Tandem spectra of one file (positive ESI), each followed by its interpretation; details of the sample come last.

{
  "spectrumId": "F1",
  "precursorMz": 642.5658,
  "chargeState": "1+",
  "peaks": [[308.300, 282], [320.305, 406], [411.356, 192], [601.434, 325], [606.508, 186], [606.551, 999, "C38H72NO4+ (loss of 2 H2O)"], [607.552, 327], [624.506, 189], [624.559, 426, "C38H74NO5+ (loss of H2O)"], [624.600, 331]]
}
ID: The ion is C38H76NO6+. Retention 10.3 min.

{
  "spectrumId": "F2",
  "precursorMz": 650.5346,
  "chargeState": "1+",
  "peaks": [[281.260, 192], [335.256, 419, "C21H35O3+"], [337.272, 319, "C21H37O3+"], [339.283, 135], [353.270, 198, "C21H37O4+"], [355.284, 258, "C21H39O4+"], [597.502, 202], [615.498, 999, "C39H67O5+ (loss of H2O + NH3)"], [633.497, 243], [633.525, 138]]
}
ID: The ion is C39H72NO6+. Class: Glycerolipids. Retention 10.2 min.

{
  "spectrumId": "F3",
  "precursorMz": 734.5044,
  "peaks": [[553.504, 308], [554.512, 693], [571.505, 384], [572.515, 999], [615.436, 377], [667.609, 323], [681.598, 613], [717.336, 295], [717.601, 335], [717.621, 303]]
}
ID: Not annotated. Retention 10.4 min.

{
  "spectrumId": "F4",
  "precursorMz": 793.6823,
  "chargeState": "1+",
  "peaks": [[121.065, 180, "C8H9O+"], [165.163, 46, "C12H21+"], [397.345, 999, "C28H45O+"]]
}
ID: The ion is C56H89O2+. Retention 10.2 min.

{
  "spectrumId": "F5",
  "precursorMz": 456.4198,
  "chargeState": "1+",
  "peaks": [[71.089, 78], [109.102, 75, "C8H13+"], [121.065, 648, "C8H9O+"], [133.066, 83, "C9H9O+"], [135.081, 138, "C9H11O+"], [137.136, 72], [147.081, 119, "C10H11O+"], [161.097, 137, "C11H13O+"], [257.200, 165], [411.361, 999, "C29H47O+ (loss of C2H7N)"]]
}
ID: The ion is C31H54NO+. Retention 10.4 min.

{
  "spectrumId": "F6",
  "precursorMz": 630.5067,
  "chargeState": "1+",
  "peaks": [[175.154, 180], [243.209, 133], [261.222, 164, "C18H29O+"], [333.243, 178, "C21H33O3+"], [335.256, 483, "C21H35O3+"], [337.278, 307], [577.499, 272], [595.468, 999, "C39H63O4+ (loss of H2O + NH3)"], [613.448, 251], [613.477, 299]]
}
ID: The ion is C39H68NO5+. Retention 10.4 min.

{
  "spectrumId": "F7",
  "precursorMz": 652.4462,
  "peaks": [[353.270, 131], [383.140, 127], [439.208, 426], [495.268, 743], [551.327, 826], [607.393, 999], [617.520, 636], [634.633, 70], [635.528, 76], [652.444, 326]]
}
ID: Unassigned. Retention 10.4 min.

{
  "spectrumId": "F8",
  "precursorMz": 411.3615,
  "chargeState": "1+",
  "peaks": [[81.071, 60, "C6H9+"], [95.086, 85, "C7H11+"], [109.101, 75, "C8H13+"], [121.065, 999, "C8H9O+"], [135.079, 57, "C9H11O+"], [147.080, 149, "C10H11O+"], [161.096, 88, "C11H13O+"], [173.094, 41], [411.359, 159, "C29H47O+ (precursor)"]]
}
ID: The ion is C29H47O+. Retention 10.4 min.
Candidates for C29H46O [M+H]+, with the chance of each: stigmast-1,4-dien-3-one, CCC(CCC(C)C1CCC2C3CCC4=CC(=O)C=CC4(C)C3CCC12C)C(C)C, p=0.40 | 5DFB5B8A-B23B-476A-A16D-E3081D5A7195, CCC(CCC(C)C1CCC2C3CCC4=CC=CC(=O)C4(C)C3CCC12C)C(C)C, p=0.04 | none of these, p=0.56

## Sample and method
Source given for the study: unidentified soil organisms
Acquired on: TripleTOF 5600
Method: positive mode, TripleTOF 5600
Material: soil
Data set: Nitrogen deposition soil samples
Repository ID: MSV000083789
